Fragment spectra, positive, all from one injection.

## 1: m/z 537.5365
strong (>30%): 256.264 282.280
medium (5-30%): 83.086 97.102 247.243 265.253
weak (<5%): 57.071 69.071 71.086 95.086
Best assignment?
The ion is C34H69N2O2+. Likely class: Fatty Acyls. Confidence 0.96. Elutes at 1018 s.
Annotated peaks: 57.071 C4H9+; 69.071 C5H9+; 83.086 C6H11+; 95.086 C7H11+; 97.102 C7H13+; 247.243 C18H31+; 256.264 C16H34NO+; 265.253 C18H33O+; 282.280 C18H36NO+

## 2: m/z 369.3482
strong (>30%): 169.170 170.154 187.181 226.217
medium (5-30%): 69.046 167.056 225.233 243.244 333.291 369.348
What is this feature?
Likely formula C22H44N2O2 ([M+H]+, ion C22H45N2O2+). Confidence 0.93. Elutes at 1018 s.
Possible structures for C22H44N2O2 [M+H]+ (probability): CCCCCCCCCCCC(=O)NCCNC(=O)CCCCCCC (in silico), p=0.20; not listed, p=0.80
Annotated peaks: 69.046 C3H5N2+; 169.170 C10H21N2+; 170.154 C10H20NO+; 187.181 C10H23N2O+; 225.233 C14H29N2+; 226.217 C14H28NO+; 243.244 C14H31N2O+; 369.348 precursor

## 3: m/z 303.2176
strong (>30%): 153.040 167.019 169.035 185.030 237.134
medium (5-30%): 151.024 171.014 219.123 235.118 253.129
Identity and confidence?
Not annotated. Elutes at 1020 s.

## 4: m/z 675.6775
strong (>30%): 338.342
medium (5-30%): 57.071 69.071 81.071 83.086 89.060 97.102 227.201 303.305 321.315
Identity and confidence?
The ion is C44H87N2O2+. Likely class: Fatty Acyls. Confidence 0.99. Elutes at 1022 s.
Annotated peaks: 57.071 C4H9+; 69.071 C5H9+; 81.071 C6H9+; 83.086 C6H11+; 97.102 C7H13+; 227.201 C14H27O2+; 303.305 C22H39+; 321.315 C22H41O+; 338.342 C22H44NO+

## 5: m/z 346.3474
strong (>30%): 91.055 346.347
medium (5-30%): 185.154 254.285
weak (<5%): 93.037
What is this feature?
The ion is C24H44N+. Likely class: Benzene and substituted derivatives. Confidence 1.00. Elutes at 1023 s.
Possible structures (probability): benzyl-dimethyl-pentadecylazanium, CCCCCCCCCCCCCCC[N+](C)(C)Cc1ccccc1 as [M]+, p=0.39; N-benzylheptadecan-1-amine, CCCCCCCCCCCCCCCCCNCc1ccccc1 as [M+H]+, p=0.10; N-benzyl-N-methylhexadecan-1-amine, CCCCCCCCCCCCCCCCN(C)Cc1ccccc1 as [M+H]+, p=0.03; not listed, p=0.48
Annotated peaks: 91.055 C7H7+; 254.285 C17H36N+ (loss of C7H8); 346.347 precursor

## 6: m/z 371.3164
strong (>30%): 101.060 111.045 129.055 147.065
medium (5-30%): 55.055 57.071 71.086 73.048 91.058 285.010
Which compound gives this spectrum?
C22H42O4, seen as [M+H]+. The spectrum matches Di(2-ethylhexyl) adipate, C(=O)(CCCCC(=O)OCC(CC)CCCC)OCC(CC)CCCC (MSI level 2). Class: Lipids and lipid-like molecules / Fatty Acyls. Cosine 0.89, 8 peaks. Elutes at 1025 s.
Annotated peaks: 55.055 C4H7+; 57.071 C4H9+ (piece *CCCC); 71.086 C5H11+; 101.060 C5H9O2+; 111.045 C6H7O2+; 129.055 C6H9O3+; 147.065 C6H11O4+

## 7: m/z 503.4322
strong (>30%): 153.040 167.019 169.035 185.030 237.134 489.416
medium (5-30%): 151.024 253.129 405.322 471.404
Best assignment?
No annotation. Elutes at 1030 s.

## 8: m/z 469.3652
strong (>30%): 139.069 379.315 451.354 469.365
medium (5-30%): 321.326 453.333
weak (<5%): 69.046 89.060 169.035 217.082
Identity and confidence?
Not annotated. Elutes at 1031 s.

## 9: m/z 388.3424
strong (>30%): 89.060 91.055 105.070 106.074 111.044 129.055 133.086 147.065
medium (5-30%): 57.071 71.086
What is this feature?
The ion is C22H46NO4+. Likely class: Fatty Acyls. Confidence 0.98. Elutes at 1035 s.
Annotated peaks: 57.071 C4H9+; 71.086 C5H11+; 91.055 C7H7+; 105.070 C8H9+; 111.044 C6H7O2+; 129.055 C6H9O3+; 147.065 C6H11O4+

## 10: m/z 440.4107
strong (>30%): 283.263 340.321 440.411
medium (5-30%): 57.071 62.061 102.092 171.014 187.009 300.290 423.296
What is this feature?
Likely formula C27H53NO3 ([M+H]+, ion C27H54NO3+). Confidence 0.94. Elutes at 1035 s.
Possible structures for C27H53NO3 [M+H]+ (probability): CCCCCCCCCCCCCCCC(=O)OCCN1C(C)(C)CC(O)CC1(C)C (in silico), p=0.20; not listed, p=0.80
Annotated peaks: 57.071 C4H9+; 62.061 C2H8NO+; 102.092 C5H12NO+; 283.263 C18H35O2+; 300.290 C18H38NO2+; 340.321 C21H42NO2+; 440.411 precursor

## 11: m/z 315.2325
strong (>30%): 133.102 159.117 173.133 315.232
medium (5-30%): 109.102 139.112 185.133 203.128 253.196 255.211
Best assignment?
Likely formula C21H30O2 ([M+H]+, ion C21H31O2+). Likely class: Prenol lipids. Confidence 0.96. Elutes at 1035 s.
Possible structures for C21H30O2 [M+H]+ (probability): Methyl dehydroabietate, COC(=O)C1(C)CCCC2(C)c3ccc(C(C)C)cc3CCC12, p=0.45; not listed, p=0.55
Annotated peaks: 109.102 C8H13+; 133.102 C10H13+; 139.112 C9H15O+; 159.117 C12H15+; 173.133 C13H17+; 185.133 C14H17+; 253.196 C19H25+ (loss of C2H6O2); 255.211 C19H27+ (loss of C2H4O2); 315.232 precursor

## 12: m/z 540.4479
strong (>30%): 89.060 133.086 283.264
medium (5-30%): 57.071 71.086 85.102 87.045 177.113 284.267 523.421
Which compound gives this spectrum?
Likely formula C28H58O8 ([M+NH4]+, ion C28H62NO8+). Likely class: Organooxygen compounds. Confidence 0.93. Elutes at 1038 s.
Possible structures for C28H58O8 [M+NH4]+ (probability): CCCCCCCCCCCCCCOCCOCCOCCOCCOCCOCCOCCO, p=0.53; not listed, p=0.47
Annotated peaks: 57.071 C4H9+; 71.086 C5H11+; 85.102 C6H13+; 87.045 C4H7O2+; 283.264 C18H35O2+; 523.421 C28H59O8+ (loss of NH3)

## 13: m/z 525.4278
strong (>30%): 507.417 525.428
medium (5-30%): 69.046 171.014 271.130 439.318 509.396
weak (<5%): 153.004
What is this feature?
C30H57N2O5+ fits the precursor and fragments; [M+H]+ of C30H56N2O5. Structure not assigned. Elutes at 1042 s.
Annotated peaks: 69.046 C3H5N2+; 271.130 C12H19N2O5+; 439.318 C24H43N2O5+ (loss of C6H14); 507.417 C30H55N2O4+ (loss of H2O); 509.396 C29H53N2O5+ (loss of CH4); 525.428 precursor

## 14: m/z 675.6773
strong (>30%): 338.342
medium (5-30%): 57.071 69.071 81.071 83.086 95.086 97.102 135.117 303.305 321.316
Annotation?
The ion is C44H87N2O2+. Likely class: Fatty Acyls. Confidence 0.99. Elutes at 1043 s.
Annotated peaks: 57.071 C4H9+; 69.071 C5H9+; 81.071 C6H9+; 83.086 C6H11+; 95.086 C7H11+; 97.102 C7H13+; 135.117 C10H15+; 303.305 C22H39+; 321.316 C22H41O+; 338.342 C22H44NO+

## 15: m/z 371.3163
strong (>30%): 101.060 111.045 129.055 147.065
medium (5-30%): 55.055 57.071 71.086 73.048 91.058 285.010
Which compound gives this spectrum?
Di(2-ethylhexyl) adipate, C22H42O4, [M+H]+, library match (level 2). SMILES CCCCC(CC)COC(=O)CCCCC(=O)OCC(CC)CCCC. (Lipids and lipid-like molecules > Fatty Acyls). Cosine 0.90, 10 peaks. Elutes at 1045 s.
Annotated peaks: 55.055 C4H7+; 57.071 C4H9+ (piece *CCCC); 71.086 C5H11+; 101.060 C5H9O2+; 111.045 C6H7O2+; 129.055 C6H9O3+; 147.065 C6H11O4+

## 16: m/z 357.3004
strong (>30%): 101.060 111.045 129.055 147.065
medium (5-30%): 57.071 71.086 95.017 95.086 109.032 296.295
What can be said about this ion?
Likely formula C21H40O4 ([M+H]+, ion C21H41O4+). Likely class: Fatty Acyls. Confidence 0.96. Elutes at 1049 s.
Annotated peaks: 57.071 C4H9+; 71.086 C5H11+; 95.086 C7H11+; 101.060 C5H9O2+; 111.045 C6H7O2+; 129.055 C6H9O3+; 147.065 C6H11O4+

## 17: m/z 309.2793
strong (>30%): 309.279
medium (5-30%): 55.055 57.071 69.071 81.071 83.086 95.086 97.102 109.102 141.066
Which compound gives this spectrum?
The ion is C20H37O2+. Confidence 1.00. Elutes at 1051 s.
Annotated peaks: 55.055 C4H7+; 57.071 C4H9+; 69.071 C5H9+; 81.071 C6H9+; 83.086 C6H11+; 95.086 C7H11+; 97.102 C7H13+; 109.102 C8H13+; 309.279 precursor

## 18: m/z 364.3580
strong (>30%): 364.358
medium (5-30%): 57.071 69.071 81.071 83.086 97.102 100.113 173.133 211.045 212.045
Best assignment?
The ion is C24H46NO+. Confidence 1.00. Elutes at 1051 s.
Annotated peaks: 57.071 C4H9+; 69.071 C5H9+; 81.071 C6H9+; 83.086 C6H11+; 97.102 C7H13+; 100.113 C6H14N+; 173.133 C13H17+; 364.358 precursor

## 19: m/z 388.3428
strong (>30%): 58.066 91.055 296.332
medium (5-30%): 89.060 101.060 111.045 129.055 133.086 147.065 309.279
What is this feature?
The ion is C22H46NO4+. Likely class: Fatty Acyls. Confidence 0.96. Elutes at 1056 s.
Annotated peaks: 91.055 C7H7+; 101.060 C5H9O2+; 111.045 C6H7O2+; 129.055 C6H9O3+; 147.065 C6H11O4+; 296.332 C20H42N+ (loss of C2H4O4); 309.279 C20H37O2+ (loss of C2H9NO2)

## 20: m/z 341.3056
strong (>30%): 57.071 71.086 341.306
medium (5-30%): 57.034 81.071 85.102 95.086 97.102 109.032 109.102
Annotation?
The ion is C21H41O3+. Likely class: Glycerolipids. Confidence 1.00. Elutes at 1057 s.
Annotated peaks: 57.034 C3H5O+; 57.071 C4H9+; 71.086 C5H11+; 81.071 C6H9+; 85.102 C6H13+; 95.086 C7H11+; 97.102 C7H13+; 109.102 C8H13+; 341.306 precursor

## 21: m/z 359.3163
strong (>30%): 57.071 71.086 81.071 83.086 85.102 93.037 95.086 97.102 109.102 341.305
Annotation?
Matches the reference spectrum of MG 18:0: C21H42O4, ion [M+H]+. Branching and the place of the chain on the backbone are not determined. Belongs to monoacylglycerol. Elutes at 1058 s.
Annotated peaks: 57.071 C4H9+; 71.086 C5H11+; 81.071 C6H9+; 83.086 C6H11+; 85.102 C6H13+; 95.086 C7H11+; 97.102 C7H13+; 109.102 C8H13+; 341.305 C21H41O3+ (loss of H2O)

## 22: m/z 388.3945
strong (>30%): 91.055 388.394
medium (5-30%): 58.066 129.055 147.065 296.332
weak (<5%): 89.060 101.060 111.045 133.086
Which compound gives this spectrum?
[M]+ of C27H50N: N-Benzyldimethylstearyl ammonium, CCCCCCCCCCCCCCCCCC[N+](C)(C)Cc1ccccc1, or an isomer much like it. Likely class: Benzene and substituted derivatives. Confidence 0.93. Elutes at 1058 s.
Possible structures for C27H50N [M]+ (probability): N-Benzyldimethylstearyl ammonium, CCCCCCCCCCCCCCCCCC[N+](C)(C)Cc1ccccc1, p=0.93; not listed, p=0.07
Annotated peaks: 58.066 C3H8N+; 91.055 C7H7+; 296.332 C20H42N+ (loss of C7H8); 388.394 precursor

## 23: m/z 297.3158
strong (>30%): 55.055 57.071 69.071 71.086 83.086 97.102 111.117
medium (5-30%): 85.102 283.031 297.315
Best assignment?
The ion is C20H41O+. Confidence 1.00. Elutes at 1059 s.
Possible structures for C20H40O [M+H]+ (probability): phytol, CC(=CCO)CCCC(C)CCCC(C)CCCC(C)C, p=0.30; not listed, p=0.70
Annotated peaks: 55.055 C4H7+; 57.071 C4H9+; 69.071 C5H9+; 71.086 C5H11+; 83.086 C6H11+; 85.102 C6H13+; 97.102 C7H13+; 111.117 C8H15+; 297.315 precursor

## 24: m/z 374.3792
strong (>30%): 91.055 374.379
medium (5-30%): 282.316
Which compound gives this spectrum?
The ion is C26H48N+. Likely class: Benzene and substituted derivatives. Confidence 1.00. Elutes at 1060 s.
Possible structures (probability): benzyl-heptadecyl-dimethylazanium, CCCCCCCCCCCCCCCCC[N+](C)(C)Cc1ccccc1 as [M]+, p=0.22; N-benzyl-N-methyloctadecan-1-amine, CCCCCCCCCCCCCCCCCCN(C)Cc1ccccc1 as [M+H]+, p=0.08; CCCCCCCCCCCCCCCCCNC(C)Cc1ccccc1 as [M+H]+, p=0.05; not listed, p=0.65
Annotated peaks: 91.055 C7H7+; 282.316 C19H40N+ (loss of C7H8); 374.379 precursor

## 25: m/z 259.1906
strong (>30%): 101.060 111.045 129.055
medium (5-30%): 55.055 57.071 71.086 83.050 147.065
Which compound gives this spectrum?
The ion is C14H27O4+. Likely class: Fatty Acyls. Confidence 1.00. Elutes at 1066 s.
Annotated peaks: 55.055 C4H7+; 57.071 C4H9+; 71.086 C5H11+; 83.050 C5H7O+; 101.060 C5H9O2+; 111.045 C6H7O2+; 129.055 C6H9O3+; 147.065 C6H11O4+

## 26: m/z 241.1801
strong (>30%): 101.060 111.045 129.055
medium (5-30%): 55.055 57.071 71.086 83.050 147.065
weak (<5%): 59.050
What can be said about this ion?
The ion is C14H25O3+. Confidence 1.00. Elutes at 1066 s.
Annotated peaks: 55.055 C4H7+; 57.071 C4H9+; 59.050 C3H7O+; 71.086 C5H11+; 83.050 C5H7O+; 101.060 C5H9O2+; 111.045 C6H7O2+; 129.055 C6H9O3+

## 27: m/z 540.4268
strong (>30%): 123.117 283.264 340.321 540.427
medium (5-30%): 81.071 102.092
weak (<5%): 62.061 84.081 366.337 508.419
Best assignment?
The ion is C31H58NO6+. Likely class: Fatty Acyls. Confidence 0.99. Elutes at 1069 s.
Annotated peaks: 81.071 C6H9+; 84.081 C5H10N+; 102.092 C5H12NO+; 123.117 C9H15+; 283.264 C18H35O2+; 340.321 C21H42NO2+; 540.427 precursor

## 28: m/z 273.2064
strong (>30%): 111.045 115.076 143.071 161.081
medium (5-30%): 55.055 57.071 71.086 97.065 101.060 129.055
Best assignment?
Likely formula C15H28O4 ([M+H]+, ion C15H29O4+). Likely class: Fatty Acyls. Confidence 0.98. Elutes at 1071 s.
Annotated peaks: 55.055 C4H7+; 57.071 C4H9+; 71.086 C5H11+; 97.065 C6H9O+; 101.060 C5H9O2+; 111.045 C6H7O2+; 115.076 C6H11O2+; 129.055 C6H9O3+; 143.071 C7H11O3+; 161.081 C7H13O4+

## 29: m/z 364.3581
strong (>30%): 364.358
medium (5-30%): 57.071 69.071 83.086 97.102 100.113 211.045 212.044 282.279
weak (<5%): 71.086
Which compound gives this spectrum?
Likely formula C24H45NO ([M+H]+, ion C24H46NO+). Confidence 0.71. Elutes at 1073 s.
Annotated peaks: 57.071 C4H9+; 69.071 C5H9+; 71.086 C5H11+; 83.086 C6H11+; 97.102 C7H13+; 100.113 C6H14N+; 282.279 C18H36NO+ (loss of C6H10); 364.358 precursor

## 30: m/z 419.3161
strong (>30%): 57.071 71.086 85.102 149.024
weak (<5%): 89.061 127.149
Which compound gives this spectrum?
The ion is best explained as C26H43O4+. Elutes at 1074 s.
Annotated peaks: 57.071 C4H9+; 71.086 C5H11+; 85.102 C6H13+; 127.149 C9H19+; 149.024 C8H5O3+

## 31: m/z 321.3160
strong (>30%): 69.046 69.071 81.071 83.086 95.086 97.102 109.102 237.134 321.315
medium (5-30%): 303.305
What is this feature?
The ion is C22H41O+. May be an in-source fragment. Confidence 0.99. Elutes at 1085 s.
Annotated peaks: 69.071 C5H9+; 81.071 C6H9+; 83.086 C6H11+; 95.086 C7H11+; 97.102 C7H13+; 109.102 C8H13+; 303.305 C22H39+ (loss of H2O); 321.315 precursor

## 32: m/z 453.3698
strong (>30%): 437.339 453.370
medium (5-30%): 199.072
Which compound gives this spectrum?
Formula only (level 4): C26H48N2O4, [M+H]+. Elutes at 1089 s.
Annotated peaks: 199.072 C8H11N2O4+; 437.339 C25H45N2O4+ (loss of CH4); 453.370 precursor

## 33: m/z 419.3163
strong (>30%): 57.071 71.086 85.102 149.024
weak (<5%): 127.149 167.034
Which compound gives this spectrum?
Level 4: C26H42O4 | [M+H]+. Elutes at 1095 s.
Annotated peaks: 57.071 C4H9+; 71.086 C5H11+; 85.102 C6H13+; 149.024 C8H5O3+

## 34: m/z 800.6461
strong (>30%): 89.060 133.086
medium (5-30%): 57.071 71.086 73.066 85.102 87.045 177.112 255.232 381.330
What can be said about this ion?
Likely formula C42H86O12 ([M+NH4]+, ion C42H90NO12+). Likely class: Organooxygen compounds. Confidence 0.91. Elutes at 1100 s.
Possible structures for C42H86O12 [M+NH4]+ (probability): CCCCCCCCCCCCCCCCOCCOCCOCCOCCOCCOCCOCCOCCOCCOCCOCCOCCCC, p=0.21; not listed, p=0.79
Annotated peaks: 57.071 C4H9+; 71.086 C5H11+; 73.066 C4H9O+; 85.102 C6H13+; 87.045 C4H7O2+; 255.232 C16H31O2+

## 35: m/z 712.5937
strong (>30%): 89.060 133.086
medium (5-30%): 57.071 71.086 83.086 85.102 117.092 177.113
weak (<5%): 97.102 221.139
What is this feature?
Likely formula C38H78O10 ([M+NH4]+, ion C38H82NO10+). Likely class: Organooxygen compounds. Confidence 0.96. Elutes at 1102 s.
Possible structures for C38H78O10 [M+NH4]+ (probability): CCCCCCCCCCCCCCCCCCCCOCCOCCOCCOCCOCCOCCOCCOCCOCCO (in silico), p=0.14; CCCCCCCCCCCCCCCCCCOCCOCCOCCOCCOCCOCCOCCOCCOCCOCC, p=0.05; CCCCCCCCCCCCCCCCCCOCC(C)OCC(C)OCCOCCOCCOCCOCCOCCOCCO (in silico), p=0.03; not listed, p=0.78
Annotated peaks: 57.071 C4H9+; 71.086 C5H11+; 83.086 C6H11+; 85.102 C6H13+; 97.102 C7H13+; 117.092 C6H13O2+

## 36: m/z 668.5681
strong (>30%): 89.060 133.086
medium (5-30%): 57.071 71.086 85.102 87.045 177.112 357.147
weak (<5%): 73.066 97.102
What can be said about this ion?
Likely formula C36H74O9 ([M+NH4]+, ion C36H78NO9+). Likely class: Organooxygen compounds. Confidence 0.94. Elutes at 1103 s.
Annotated peaks: 57.071 C4H9+; 71.086 C5H11+; 73.066 C4H9O+; 85.102 C6H13+; 87.045 C4H7O2+; 97.102 C7H13+

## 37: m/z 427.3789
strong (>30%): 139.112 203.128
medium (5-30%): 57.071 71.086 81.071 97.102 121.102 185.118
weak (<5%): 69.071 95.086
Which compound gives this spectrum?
Likely formula C26H50O4 ([M+H]+, ion C26H51O4+). Likely class: Fatty Acyls. Confidence 0.98. Elutes at 1108 s.
Possible structures for C26H50O4 [M+H]+ (probability): bis (2ethylhexyl) sebacate, CCCCC(CC)COC(=O)CCCCCCCCC(=O)OCC(CC)CCCC, p=0.11; Dioctyl sebacate, CCCCCCCCOC(=O)CCCCCCCCC(=O)OCCCCCCCC, p=0.08; not listed, p=0.81
Annotated peaks: 57.071 C4H9+; 69.071 C5H9+; 71.086 C5H11+; 81.071 C6H9+; 97.102 C7H13+; 121.102 C9H13+; 139.112 C9H15O+; 185.118 C10H17O3+; 203.128 C10H19O4+

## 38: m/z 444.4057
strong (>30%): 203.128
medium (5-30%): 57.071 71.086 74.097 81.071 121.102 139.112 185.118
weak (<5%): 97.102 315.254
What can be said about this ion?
The ion is C26H54NO4+. Likely class: Fatty Acyls. Confidence 1.00. Elutes at 1109 s.
Annotated peaks: 57.071 C4H9+; 71.086 C5H11+; 81.071 C6H9+; 121.102 C9H13+; 139.112 C9H15O+; 185.118 C10H17O3+; 203.128 C10H19O4+; 315.254 C18H35O4+

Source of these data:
Mass spectrometer: Q Exactive
Sample: run type: blank
Study: Tiny Earth JGI strains Batch 1
